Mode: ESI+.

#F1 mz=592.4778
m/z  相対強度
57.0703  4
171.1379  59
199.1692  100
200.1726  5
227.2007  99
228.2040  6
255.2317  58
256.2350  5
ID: C32H66NO8+; most likely C32H62O8 as [M+NH4]+. No structure assigned. Likely class: Glycerolipids. (p = 0.93). Elutes at 549 s.
Annotated peaks: 57.0703 C4H9+ | 171.1379 C10H19O2+ | 199.1692 C12H23O2+ | 227.2007 C14H27O2+ | 255.2317 C16H31O2+
Possible structures for C32H62O8 [M+NH4]+ (probability): 0.20 CCCCCCCCCCCCCC(=O)OCCOCCOCCOCCOCCOC(=O)CCCCCCC (in silico) | 0.04 CCCCCCCCCCCC(=O)OCCOCCOCCOCCOCCOC(=O)CCCCCCCCC | 0.76 other

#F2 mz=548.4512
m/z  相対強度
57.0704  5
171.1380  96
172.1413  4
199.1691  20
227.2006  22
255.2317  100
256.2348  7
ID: Ion formula C30H62NO7+; adduct and structure open. Likely class: Fatty Acyls. (p = 0.96). Elutes at 553 s.
Annotated peaks: 57.0704 C4H9+ | 171.1380 C10H19O2+ | 199.1691 C12H23O2+ | 227.2006 C14H27O2+ | 255.2317 C16H31O2+

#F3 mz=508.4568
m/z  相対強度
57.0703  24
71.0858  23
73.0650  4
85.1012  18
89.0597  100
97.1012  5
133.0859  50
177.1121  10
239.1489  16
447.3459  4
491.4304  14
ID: C28H62NO6+; most likely C28H58O6 as [M+NH4]+. No structure assigned. Likely class: Organooxygen compounds. (p = 0.92). Elutes at 540 s.
Annotated peaks: 57.0703 C4H9+ | 71.0858 C5H11+ | 73.0650 C4H9O+ | 85.1012 C6H13+ | 97.1012 C7H13+ | 239.1489 C10H23O6+ | 491.4304 C28H59O6+ loss of NH3
Possible structures for C28H58O6 [M+NH4]+ (probability): 0.49 2-[2-[2-[2-(2-octadecoxyethoxy)ethoxy]ethoxy]ethoxy]ethanol, CCCCCCCCCCCCCCCCCCOCCOCCOCCOCCOCCO | 0.51 other

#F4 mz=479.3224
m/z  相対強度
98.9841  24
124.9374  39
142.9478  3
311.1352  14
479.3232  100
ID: Unknown. Elutes at 562 s.

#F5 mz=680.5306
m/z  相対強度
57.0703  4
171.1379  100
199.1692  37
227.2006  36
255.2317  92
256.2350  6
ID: C36H74NO10+; most likely C36H70O10 as [M+NH4]+. No structure assigned. (p = 0.98). Elutes at 543 s.
Annotated peaks: 57.0703 C4H9+ | 171.1379 C10H19O2+ | 199.1692 C12H23O2+ | 227.2006 C14H27O2+ | 255.2317 C16H31O2+
Possible structures for C36H70O10 [M+NH4]+ (probability): 0.20 CCCCCCCCCCCCCC(=O)OCCOCCOCCOCCOCCOCCOCCOC(=O)CCCCCCC (in silico) | 0.80 other

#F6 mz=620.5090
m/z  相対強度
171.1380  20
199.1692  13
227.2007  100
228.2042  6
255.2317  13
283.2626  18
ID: Ion formula C34H70NO8+; adduct and structure open. Likely class: Fatty Acyls. (p = 0.96). Elutes at 569 s.
Annotated peaks: 171.1380 C10H19O2+ | 199.1692 C12H23O2+ | 227.2007 C14H27O2+ | 255.2317 C16H31O2+ | 283.2626 C18H35O2+

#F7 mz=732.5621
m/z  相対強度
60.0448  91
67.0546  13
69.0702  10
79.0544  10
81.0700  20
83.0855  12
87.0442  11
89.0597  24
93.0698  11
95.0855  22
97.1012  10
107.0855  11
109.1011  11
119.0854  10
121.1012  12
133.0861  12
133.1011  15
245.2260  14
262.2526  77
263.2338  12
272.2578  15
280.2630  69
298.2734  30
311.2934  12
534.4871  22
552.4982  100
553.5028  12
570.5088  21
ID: C40H78NO10+; most likely C40H77NO10 as [M+H]+. No structure assigned. Likely class: Sphingolipids. (p = 0.96). Elutes at 520 s.
Annotated peaks: 60.0448 C2H6NO+ | 67.0546 C5H7+ | 69.0702 C5H9+ | 79.0544 C6H7+ | 81.0700 C6H9+ | 83.0855 C6H11+ | 87.0442 C4H7O2+ | 93.0698 C7H9+ | 95.0855 C7H11+ | 97.1012 C7H13+ | 107.0855 C8H11+ | 109.1011 C8H13+ | 119.0854 C9H11+ | 121.1012 C9H13+ | 245.2260 C18H29+ | 262.2526 C18H32N+ | 272.2578 C16H34NO2+ | 280.2630 C18H34NO+ | 298.2734 C18H36NO2+ | 311.2934 C20H39O2+ | 534.4871 C34H64NO3+ | 552.4982 C34H66NO4+ | 570.5088 C34H68NO5+

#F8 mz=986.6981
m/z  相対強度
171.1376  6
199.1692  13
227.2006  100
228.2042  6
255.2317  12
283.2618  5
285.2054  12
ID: Not annotated. Elutes at 547 s.

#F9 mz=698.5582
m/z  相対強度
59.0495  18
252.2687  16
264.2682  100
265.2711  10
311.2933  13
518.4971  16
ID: [M+H]+ of HexCer 18:1;O2/16:1, C40H75NO8 (rule-based lipid annotation). Elutes at 557 s.
Annotated peaks: 59.0495 C3H7O+ | 252.2687 C17H34N+ | 264.2682 C18H34N+ | 311.2933 C20H39O2+

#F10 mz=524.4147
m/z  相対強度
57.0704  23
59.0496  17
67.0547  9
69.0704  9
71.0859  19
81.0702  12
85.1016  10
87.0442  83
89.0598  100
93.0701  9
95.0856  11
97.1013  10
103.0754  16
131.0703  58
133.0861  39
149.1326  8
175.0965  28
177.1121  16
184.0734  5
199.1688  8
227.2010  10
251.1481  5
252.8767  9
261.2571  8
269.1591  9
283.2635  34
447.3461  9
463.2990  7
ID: C27H58NO8+; most likely C27H54O8 as [M+NH4]+. No structure assigned. (p = 0.97). Elutes at 484 s.
Annotated peaks: 57.0704 C4H9+ | 59.0496 C3H7O+ | 67.0547 C5H7+ | 69.0704 C5H9+ | 71.0859 C5H11+ | 81.0702 C6H9+ | 85.1016 C6H13+ | 87.0442 C4H7O2+ | 93.0701 C7H9+ | 95.0856 C7H11+ | 97.1013 C7H13+ | 103.0754 C5H11O2+ | 131.0703 C6H11O3+ | 149.1326 C11H17+ | 175.0965 C8H15O4+ | 199.1688 C12H23O2+ | 227.2010 C14H27O2+ | 251.1481 C11H23O6+ | 261.2571 C19H33+ | 269.1591 C11H25O7+ | 283.2635 C18H35O2+

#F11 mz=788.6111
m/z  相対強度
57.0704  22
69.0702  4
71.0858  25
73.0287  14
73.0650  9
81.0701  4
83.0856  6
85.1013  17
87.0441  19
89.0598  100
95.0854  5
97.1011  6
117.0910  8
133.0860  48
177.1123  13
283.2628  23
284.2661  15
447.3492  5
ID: C40H86NO13+; most likely C40H82O13 as [M+NH4]+. No structure assigned. Likely class: Organooxygen compounds. (p = 0.98). Elutes at 493 s.
Annotated peaks: 57.0704 C4H9+ | 69.0702 C5H9+ | 71.0858 C5H11+ | 73.0287 C3H5O2+ | 73.0650 C4H9O+ | 81.0701 C6H9+ | 83.0856 C6H11+ | 85.1013 C6H13+ | 87.0441 C4H7O2+ | 89.0598 C4H9O2+ | 95.0854 C7H11+ | 97.1011 C7H13+ | 117.0910 C6H13O2+ | 177.1123 C8H17O4+ | 283.2628 C18H35O2+
Possible structures for C40H82O13 [M+NH4]+ (probability): 0.30 CCCCCCCCCCCCCCCCOCCOCCOCCOCCOCCOCCOCCOCCOCCOCCOCCOCCO | 0.70 other

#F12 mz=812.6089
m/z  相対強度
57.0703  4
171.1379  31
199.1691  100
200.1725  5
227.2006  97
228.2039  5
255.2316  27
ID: C42H86NO13+; most likely C42H82O13 as [M+NH4]+. No structure assigned. (p = 0.98). Elutes at 535 s.
Annotated peaks: 57.0703 C4H9+ | 171.1379 C10H19O2+ | 199.1691 C12H23O2+ | 227.2006 C14H27O2+ | 255.2316 C16H31O2+
Possible structures for C42H82O13 [M+NH4]+ (probability): 0.32 CCCCCCCCCCCC(=O)OCCOCCOCCOCCOCCOCCOCCOCCOCCOCCOC(=O)CCCCCCCCC | 0.09 CCCCCCCCCCCCCC(=O)OCCOCCOCCOCCOCCOCCOCCOCCOCCOCCOC(=O)CCCCCCC (in silico) | 0.59 other

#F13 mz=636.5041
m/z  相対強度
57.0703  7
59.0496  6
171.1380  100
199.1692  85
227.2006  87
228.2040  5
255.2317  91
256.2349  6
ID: C34H70NO9+; most likely C34H66O9 as [M+NH4]+. No structure assigned. (p = 0.98). Elutes at 546 s.
Annotated peaks: 57.0703 C4H9+ | 59.0496 C3H7O+ | 171.1380 C10H19O2+ | 199.1692 C12H23O2+ | 227.2006 C14H27O2+ | 255.2317 C16H31O2+
Possible structures for C34H66O9 [M+NH4]+ (probability): 0.20 CCCCCCCCCCCCCC(=O)OCCOCCOCCOCCOCCOCCOC(=O)CCCCCCC (in silico) | 0.03 CCCCCCCCCCCC(=O)OCCOCCOCCOCCOCCOCCOC(=O)CCCCCCCCC | 0.77 other

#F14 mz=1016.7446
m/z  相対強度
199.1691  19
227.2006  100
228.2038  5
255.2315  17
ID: Not annotated. Elutes at 549 s.

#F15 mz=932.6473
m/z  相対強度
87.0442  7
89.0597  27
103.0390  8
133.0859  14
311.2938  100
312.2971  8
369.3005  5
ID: C46H94NO17+; most likely C46H90O17 as [M+NH4]+. No structure assigned. Likely class: Carboxylic acids and derivatives. (p = 0.97). Elutes at 504 s.
Annotated peaks: 87.0442 C4H7O2+ | 89.0597 C4H9O2+ | 103.0390 C4H7O3+ | 311.2938 C20H39O2+ | 369.3005 C22H41O4+
Possible structures for C46H90O17 [M+NH4]+ (probability): 0.19 CCCCCCCCCCCCCCCCCC(=O)OCCOCCOCCOCCOCCOCCOCCOCCOCCOCCOCCOCCOCCOCC(=O)O (in silico) | 0.81 other

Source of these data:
Organism: Homo sapiens
Instrument: Q Exactive
Study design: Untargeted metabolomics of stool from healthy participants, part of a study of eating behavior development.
Method: C18 RP-UHPLC, Q Exactive, positive mode
Extract: ethanol-water (9:1)
Clinical group: healthy
Material: stool
Title: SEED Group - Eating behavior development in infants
Tags: Metabolomics
